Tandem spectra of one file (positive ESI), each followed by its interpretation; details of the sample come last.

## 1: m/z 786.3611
123.0803;15 "C8H11O+"
135.0805;7 "C9H11O+"
151.0757;29 "C9H11O2+"
153.0911;7 "C9H13O2+"
163.1119;20 "C11H15O+"
191.1072;10 "C12H15O2+"
347.1029;12 "C20H15N2O4+"
361.1058;7
362.1141;36 "C20H16N3O4+"
363.1183;11
754.3342;52 "C42H48N3O10+ (CH4O lost)"
755.3375;26
756.3414;6
786.3610;100 "precursor"
-> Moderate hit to Rifaximin, COC1C=COC2(C)Oc3c(C)c(O)c4c(O)c(c5c(nc6cc(C)ccn65)c4c3C2=O)NC(=O)C(C)=CC=CC(C)C(O)C(C)C(O)C(C)C(OC(C)=O)C1C; C43H51N3O11 as [M+H]+. The formula is firmer than the structure. Eluted at 5.2 min.

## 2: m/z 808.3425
347.1038;8
369.0849;11
383.0885;27
384.0922;10
662.2842;7 "C37H41N3NaO7+"
663.2883;6
716.2958;6
748.3209;9 "C41H47N3NaO9+ (C2H4O2 lost)"
749.3282;7
776.3165;17 "C42H47N3NaO10+ (CH4O lost)"
777.3214;8
805.3337;10
805.8385;9
808.3422;100 "precursor"
-> Level 3: C43H51N3O11 | [M+Na]+ | Rifaximin or isomer | COC1C=COC2(C)Oc3c(C)c(O)c4c(O)c(c5c(nc6cc(C)ccn65)c4c3C2=O)NC(=O)C(C)=CC=CC(C)C(O)C(C)C(O)C(C)C(OC(C)=O)C1C. Eluted at 5.2 min.

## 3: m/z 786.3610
123.0803;15 "C8H11O+"
135.0804;8 "C9H11O+"
151.0753;32 "C9H11O2+"
153.0910;8 "C9H13O2+"
163.1120;23 "C11H15O+"
191.1066;10 "C12H15O2+"
347.1028;13 "C20H15N2O4+"
361.1061;8 "C22H17O5+"
362.1138;40 "C20H16N3O4+"
363.1185;12
754.3337;56 "C42H48N3O10+ (CH4O lost)"
755.3379;27
756.3409;7
786.3609;100 "precursor"
-> Level 3: C43H51N3O11 | [M+H]+ | Rifaximin or isomer | COC1C=COC2(C)Oc3c(C)c(O)c4c(O)c(c5c(nc6cc(C)ccn65)c4c3C2=O)NC(=O)C(C)=CC=CC(C)C(O)C(C)C(O)C(C)C(OC(C)=O)C1C. Eluted at 5.2 min.

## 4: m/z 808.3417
369.0852;8
383.0873;18
384.0938;7
662.2870;5
663.2924;5
716.2938;5
748.3249;5
749.3247;6 "C41H48N3NaO9+•"
776.3135;12 "C42H47N3NaO10+ (CH4O lost)"
777.3221;6 "C42H48N3NaO10+•"
805.3331;9
805.8352;10
806.3394;6
808.3417;100
-> Ion formula C43H51N3NaO11+; adduct and structure open. Confidence 1.00. Eluted at 5.3 min.

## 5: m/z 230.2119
95.0849;20 "C7H11+"
149.0729;17
149.0913;17
202.2224;30
211.2059;20
212.2002;67 "C13H26NO+ (H2O lost)"
230.2105;100 "precursor"
-> Ion formula C13H28NO2+; adduct and structure open. Confidence 0.94. Eluted at 5.3 min.

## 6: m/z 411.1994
93.0704;4 "C7H9+"
107.0851;5 "C8H11+"
119.0861;9 "C9H11+"
121.1001;2
149.1327;19 "C11H17+"
150.1379;4
231.1363;2 "C13H20NaO2+"
291.1555;9 "C15H24NaO4+"
351.1416;2 "C16H24NaO7+ (C3H8O lost)"
351.1789;10 "C17H28NaO6+ (C2H4O2 lost)"
352.1779;2
397.1410;4
409.2219;10
411.1985;100 "precursor"
-> Likely formula C19H32O8 ([M+Na]+, ion C19H32NaO8+). Confidence 0.94. Eluted at 5.3 min.

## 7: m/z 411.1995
93.0694;2 "C7H9+"
107.0853;3 "C8H11+"
109.0994;2
121.1014;3 "C9H13+"
149.1321;14 "C11H17+"
150.1373;3
209.1552;1
291.1592;3 "C17H23O4+"
292.1671;2 "C17H24O4+•"
351.1790;12 "C17H28NaO6+ (C2H4O2 lost)"
352.1796;2
405.1611;2
409.2252;4
411.1991;100 "precursor"
-> Likely formula C19H32O8 ([M+Na]+, ion C19H32NaO8+). Confidence 0.95. Eluted at 5.3 min.

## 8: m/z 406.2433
79.0545;4
81.0741;4
93.0712;6
107.0857;16 "C8H11+"
121.0989;14
149.1326;100 "C11H17+"
150.1358;10
163.1407;3
167.1422;7 "C11H19O+"
209.1537;7 "C13H21O2+"
269.1764;17 "C15H25O4+"
271.1776;4
329.1962;38 "C17H29O6+ (C2H7NO2 lost)"
406.2372;5
-> Likely formula C19H32O8 ([M+NH4]+, ion C19H36NO8+). Class: Carboxylic acids and derivatives. Confidence 0.97. Eluted at 5.4 min.

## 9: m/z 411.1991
93.0693;2 "C7H9+"
98.9848;1
107.0856;3 "C8H11+"
119.0857;1 "C9H11+"
121.1041;2
149.1331;17 "C11H17+"
150.1375;2
231.1327;3
291.1580;3
351.1808;12 "C19H27O6+ (H5NaO2 lost)"
352.1858;1
405.1652;2
409.2227;2
411.1984;100 "precursor"
-> Likely formula C19H32O8 ([M+Na]+, ion C19H32NaO8+). Class: Carboxylic acids and derivatives. Confidence 0.94. Eluted at 5.4 min.

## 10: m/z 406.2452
79.0514;10
93.0692;7 "C7H9+"
107.0853;16 "C8H11+"
121.1009;19 "C9H13+"
133.1034;5
135.1183;6
149.1320;100 "C11H17+"
150.1359;11
159.0687;6
269.1793;9
329.1927;37
329.2694;5
330.2052;10
349.2037;5
-> Likely formula C19H32O8 ([M+NH4]+, ion C19H36NO8+). Confidence 0.95. Eluted at 5.4 min.

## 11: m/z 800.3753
107.0860;4 "C8H11+"
137.0943;5 "C7H11N3+•"
153.0916;5 "C9H13O2+"
159.1121;4 "C7H15N2O2+"
165.0907;18 "C10H13O2+"
175.1136;7
177.1280;12 "C12H17O+"
329.2194;4
347.1039;4 "C20H15N2O4+"
362.1164;10 "C25H16NO2+"
768.3490;25 "C43H50N3O10+ (CH4O lost)"
769.3441;17
770.3565;4
800.3749;100 "precursor"
-> Likely formula C44H53N3O11 ([M+H]+, ion C44H54N3O11+). Class: Macrolactams. Confidence 0.92. Eluted at 5.4 min.

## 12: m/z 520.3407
104.1063;14 "C5H14NO+"
147.1168;11 "C11H15+"
184.0738;100 "C5H15NO4P+"
185.0753;13
201.1609;33
203.1793;13 "C15H23+"
217.1960;13 "C16H25+"
454.1781;25
455.1658;13
461.2565;13
463.2766;19
468.8161;20
472.1787;11
520.3361;96 "precursor"
-> LPC 18:2, C26H50NO7P, [M+H]+; lysophosphatidylcholine by its class-specific fragments. Eluted at 5.8 min.

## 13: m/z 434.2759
107.0840;13
109.1007;10 "C8H13+"
121.1015;43 "C9H13+"
135.1143;18
177.1627;48 "C13H21+"
178.1697;30
195.1737;13 "C13H23O+"
237.1903;27
238.1930;11
297.2102;83 "C20H27NO+•"
337.2687;11
357.2252;100 "C19H33O6+ (C2H7NO2 lost)"
358.2251;19
393.0439;11
-> Ion formula C21H40NO8+; adduct and structure open. Class: Carboxylic acids and derivatives. Confidence 1.00. Eluted at 5.8 min.

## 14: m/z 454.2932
109.0679;6
155.0112;11 "C3H8O5P+"
199.0523;8 "C9H12O3P+"
276.2101;6
282.2804;22 "C18H36NO+"
283.2870;7
313.2730;100 "C19H37O3+"
314.2718;18
339.1386;10
393.2414;8 "C19H38O6P+ (C2H7NO lost)"
436.2839;23 "C21H43NO6P+ (H2O lost)"
437.2857;9
452.2280;14
454.2897;57 "precursor"
-> lysophosphatidylethanolamine; LPE 16:0; C21H44NO7P; [M+H]+. Eluted at 5.9 min.

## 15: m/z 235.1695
123.0434;1
179.1075;17 "C11H15O2+ (piece *c1cc(C=O)cc(C(C)(C)C)c1O)"
180.1087;2
223.1150;1
235.1698;100 "precursor"
-> 3,5-Ditert-butyl-4-hydroxybenzaldehyde, CC(C)(C)c1cc(C=O)cc(C(C)(C)C)c1O; C15H22O2, [M+H]+. No standard was run. Confidence 0.91. Eluted at 6.0 min.
Chance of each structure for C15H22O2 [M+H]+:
- 3,5-Ditert-butyl-4-hydroxybenzaldehyde, CC(C)(C)c1cc(C=O)cc(C(C)(C)C)c1O: 0.91
- 3,5-Di-tert-butylsalicylaldehyde, CC(C)(C)c1cc(C=O)c(O)c(C(C)(C)C)c1: 0.05
- none of these: 0.04

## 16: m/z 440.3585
85.1004;9 "C6H13+"
89.0589;34 "C4H9O2+"
121.1036;10
133.0885;23
177.1127;36 "C8H17O4+"
177.1662;22
283.1738;60 "C12H27O7+"
284.1841;12
319.1876;20
379.2076;21
423.3318;100 "C22H47O7+ (NH3 lost)"
424.3348;21
438.2503;8
440.3617;22 "precursor"
-> Ion formula C22H50NO7+; adduct and structure open. Class: Organooxygen compounds. Confidence 0.99. Eluted at 6.0 min.

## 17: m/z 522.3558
104.1071;21 "C5H14NO+"
133.0985;6
147.1166;4 "C11H15+"
184.0741;56 "C5H15NO4P+"
203.1796;21 "C15H23+"
345.2056;4 "C14H34O7P+"
383.2469;4
403.2363;5
407.2227;3
443.2665;5
463.2704;7
464.2649;4
465.2475;9
522.3556;100 "precursor"
-> [M+H]+ of LPC 18:1, C26H52NO7P (rule-based lipid annotation). The chain is known only by its carbons and double bonds. Eluted at 6.1 min.

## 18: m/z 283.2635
95.0856;44 "C7H11+"
97.1008;52 "C7H13+"
111.0787;45
111.1166;40 "C8H15+"
121.1013;32 "C9H13+"
135.1180;45
139.1120;42 "C9H15O+"
153.1283;41 "C10H17O+"
163.1456;36
209.1875;42
247.2425;75 "C18H31+ (2 H2O lost)"
248.2474;30
265.2533;100 "C18H33O+ (H2O lost)"
283.2605;40 "precursor"
-> Ion formula C18H35O2+; adduct and structure open. Confidence 1.00. Eluted at 6.5 min.

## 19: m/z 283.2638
83.0854;38 "C6H11+"
97.1029;26
107.0864;26 "C8H11+"
111.0797;29 "C7H11O+"
121.0994;27
139.1124;26 "C9H15O+"
149.1327;37 "C11H17+"
153.1274;36 "C10H17O+"
157.1220;26 "C9H17O2+"
163.1492;25
167.1424;28 "C11H19O+"
191.1793;22
247.2408;100 "C18H31+ (2 H2O lost)"
265.2527;76 "C18H33O+ (H2O lost)"
-> Ion formula C18H35O2+; adduct and structure open. Confidence 1.00. Eluted at 6.6 min.

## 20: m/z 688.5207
87.0437;2 "C4H7O2+"
89.0597;17 "C4H9O2+"
113.1325;5 "C8H17+"
133.0857;15
134.0873;3
169.1940;2
177.1134;12 "C8H17O4+"
257.2465;4 "C16H33O2+"
301.2734;4 "C18H37O3+"
671.4907;16 "C34H71O12+ (NH3 lost)"
672.4857;6 "C33H70NO12+ (CH4 lost)"
685.4205;5
685.4736;3
688.5197;100 "precursor"
-> Ion formula C34H74NO12+; adduct and structure open. Class: Organooxygen compounds. Confidence 0.95. Eluted at 6.6 min.

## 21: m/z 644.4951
85.1024;3
89.0607;13 "C4H9O2+"
117.0926;3
133.0859;20
169.1966;3
177.1098;5
213.2215;4 "C14H29O+"
221.1400;3 "C13H19NO2+•"
257.2478;3 "C16H33O2+"
459.2809;4 "C20H43O11+"
627.4674;20 "C32H67O11+ (NH3 lost)"
628.4694;9
641.3455;4
644.4948;100 "precursor"
-> Likely formula C32H66O11 ([M+NH4]+, ion C32H70NO11+). Class: Organooxygen compounds. Confidence 0.94. Eluted at 6.6 min.
Chance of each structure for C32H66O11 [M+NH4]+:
- CCCCCCCCCCCCOCCOCCOCCOCCOCCOCCOCCOCCOCCOCCO: 0.51
- none of these: 0.49

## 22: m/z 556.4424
85.1003;10 "C6H13+"
89.0594;39 "C4H9O2+"
133.0855;34
169.1957;8 "C12H25+"
177.1134;25 "C8H17O4+"
221.1387;13 "C10H21O5+"
231.2134;7
301.2769;7 "C21H35N+•"
493.2698;7
539.4178;68 "C28H59O9+ (NH3 lost)"
540.4122;17 "C27H58NO9+ (CH4 lost)"
553.3046;14
554.3081;7
556.4421;100 "precursor"
-> Ion formula C28H62NO9+; adduct and structure open. Confidence 1.00. Eluted at 6.7 min.

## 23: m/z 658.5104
85.1024;4
87.0450;5 "C4H7O2+"
89.0605;16 "C4H9O2+"
99.1158;2
117.0912;2 "C6H13O2+"
131.0704;3 "C6H11O3+"
133.0866;14
134.0877;2
177.1135;10
641.4858;13 "C33H69O11+ (NH3 lost)"
642.4798;7 "C32H68NO11+ (CH4 lost)"
655.3998;4
655.4688;2
658.5101;100 "precursor"
-> Ion formula C33H72NO11+; adduct and structure open. Class: Organooxygen compounds. Confidence 0.99. Eluted at 7.0 min.

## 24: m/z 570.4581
85.0999;4
89.0595;34 "C4H9O2+"
99.1180;3 "C7H15+"
117.0911;5 "C6H13O2+"
133.0865;25
177.1111;10
221.1400;3 "C10H21O5+"
265.1688;3
315.2878;3
371.2297;6 "C16H35O9+"
553.4316;64 "C29H61O9+ (NH3 lost)"
554.4319;15
555.4498;3
570.4577;100 "precursor"
-> Likely formula C29H60O9 ([M+NH4]+, ion C29H64NO9+). Class: Organooxygen compounds. Confidence 0.94. Eluted at 7.0 min.
Chance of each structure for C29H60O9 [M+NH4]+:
- CCCCCCCCCCCCCOCCOCCOCCOCCOCCOCCOCCOCCO: 0.33
- CC(C)CCCCCCCCCCOCCOCCOCCOCCOCCOCCOCCOCCO: 0.07
- none of these: 0.60

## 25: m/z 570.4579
89.0588;21 "C4H9O2+"
91.0755;6 "C4H11O2+"
99.1163;5 "C7H15+"
107.0709;5 "C4H11O3+"
133.0844;16
177.1147;8 "C11H15NO+•"
221.1408;6 "C13H19NO2+•"
271.2626;5 "C17H35O2+"
315.2892;8
371.2337;5
553.4285;44 "C29H61O9+ (NH3 lost)"
554.4340;8
555.4394;8
570.4566;100 "precursor"
-> Likely formula C29H60O9 ([M+NH4]+, ion C29H64NO9+). Class: Organooxygen compounds. Confidence 0.91. Eluted at 7.0 min.
Chance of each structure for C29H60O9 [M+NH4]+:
- CCCCCCCCCCCCCOCCOCCOCCOCCOCCOCCOCCOCCO: 0.33
- CC(C)CCCCCCCCCCOCCOCCOCCOCCOCCOCCOCCOCCO: 0.07
- none of these: 0.60

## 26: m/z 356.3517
75.0212;9
83.0863;12 "C6H11+"
99.0595;11
136.1249;9
303.3119;9
304.3110;9
313.2851;14
321.3138;14 "C22H41O+ (H2O + NH3 lost)"
331.3022;18
332.2956;8
338.3401;100 "C22H44NO+ (H2O lost)"
339.3491;27
340.3644;7
354.3133;8
-> Ion formula C22H46NO2+; adduct and structure open. Confidence 0.99. Eluted at 7.2 min.

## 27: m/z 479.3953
85.1010;15 "C6H13+"
89.0595;100
90.0641;6
113.1313;9
117.0887;4
127.1473;14 "C9H19+"
133.0853;54
177.1124;32
265.1625;9
283.1742;34 "C12H27O7+"
285.2803;12 "C18H37O2+"
329.3000;9
477.3095;6
479.3974;51 "precursor"
-> Likely formula C26H54O7 ([M+H]+, ion C26H55O7+). Class: Organooxygen compounds. Confidence 0.96. Eluted at 7.3 min.
Chance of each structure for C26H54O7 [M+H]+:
- 3,6,9,12,15,18-Hexaoxadotriacontan-1-ol, CCCCCCCCCCCCCCOCCOCCOCCOCCOCCOCCO: 0.47
- none of these: 0.53

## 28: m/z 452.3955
85.1011;9 "C6H13+"
89.0589;39
98.9829;11
107.0724;3
133.0877;35
136.8348;3
177.1099;3
217.9950;4
239.1499;20 "C10H23O6+"
286.2763;4
435.3666;100 "C24H51O6+ (NH3 lost)"
436.3719;19
437.3764;5
452.3957;11 "precursor"
-> Ion formula C24H54NO6+; adduct and structure open. Class: Organooxygen compounds. Confidence 0.99. Eluted at 7.4 min.

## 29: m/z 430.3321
81.0702;2 "C6H9+"
109.1003;2 "C8H13+"
120.0806;65 "C8H10N+"
121.0848;6
131.0504;2
149.0606;3 "C9H9O2+"
166.0861;100 "C9H12NO2+"
167.0885;10
265.2564;4
283.2640;20
384.3335;2
427.3388;8
428.3432;16
430.3338;22 "precursor"
-> Tentative: FA 18:1 amide of phenylalanine (C27H43NO3, [M+H]+). Double-bond position and branching are not determined. Belongs to N-acyl amide. Eluted at 7.7 min.

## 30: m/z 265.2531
81.0693;6 "C6H9+"
95.0846;16 "C7H11+"
107.0835;6
109.1017;17 "C8H13+"
111.0794;11
111.1161;16 "C8H15+"
121.0999;12
137.0627;8
152.1507;8
183.1166;8
207.2228;12
247.2432;36 "C18H31+ (H2O lost)"
248.2248;10
265.2524;100 "precursor"
-> Ion formula C18H33O+; adduct and structure open. Confidence 0.99. Eluted at 7.8 min.

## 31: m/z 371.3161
95.0875;1
101.0586;15
111.0441;14 "C6H7O2+"
112.0471;3
113.1325;5
129.0539;100 "C6H9O3+"
130.0571;7
147.0656;61 "C6H11O4+"
148.0665;3
241.1803;13 "C14H25O3+ (piece *C(=O)CCCCC(=O)OCC(CC)CCCC)"
259.1920;6 "C14H27O4+ (piece *OC(=O)CCCCC(=O)OCC(CC)CCCC)"
260.1945;3
265.0309;1
369.3148;1
-> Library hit: Di(2-ethylhexyl) adipate; C22H42O4; [M+H]+; CCCCC(CC)COC(=O)CCCCC(=O)OCC(CC)CCCC. Eluted at 8.4 min.

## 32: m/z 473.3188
139.1483;3
147.1168;6 "C11H15+"
173.0380;9
249.0684;70
250.0700;10
305.1327;47
306.1333;15
361.1936;100 "C21H30O3P+"
362.1976;44
363.2009;4
417.2559;76 "C25H38O3P+ (C4H8 lost)"
418.2592;15
471.3204;5
473.3199;87 "precursor"
-> Likely formula C29H45O3P ([M+H]+, ion C29H46O3P+). Class: Benzene and substituted derivatives. Confidence 0.92. Eluted at 8.4 min.
Chance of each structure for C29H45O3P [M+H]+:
- CC(C)(C)c1ccc(OP(C)(=O)Oc2ccc(C(C)(C)C)cc2C(C)(C)C)c(C(C)(C)C)c1: 0.25
- bis(2,4-ditert-butylphenyl) methyl phosphite, COP(Oc1ccc(C(C)(C)C)cc1C(C)(C)C)Oc1ccc(C(C)(C)C)cc1C(C)(C)C: 0.14
- Cc1cc(C(C)(C)C)c(OP(O)Oc2ccc(C(C)(C)C)cc2C(C)(C)C)c(C(C)(C)C)c1: 0.11
- none of these: 0.50

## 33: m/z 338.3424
83.0849;6 "C6H11+"
85.1011;4 "C6H13+"
86.0609;4 "C4H8NO+"
97.1012;6 "C7H13+"
100.0757;4 "C5H10NO+"
109.1023;6 "C8H13+"
121.0985;5
125.0950;4
128.1087;5
135.1152;4
139.1148;4
303.3026;11
321.3156;30 "C22H41O+ (NH3 lost)"
338.3412;100 "precursor"
-> Likely formula C22H43NO ([M+H]+, ion C22H44NO+). Confidence 0.96. Eluted at 8.4 min.

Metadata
Source: Homo sapiens
Mass spectrometer: maXis impact HD
Material: stool (fecal swab)
Method: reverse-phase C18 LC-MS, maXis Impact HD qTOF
Extract: 90% ethanol-water
Data set: American Gut Phase 1 - Metabolomics
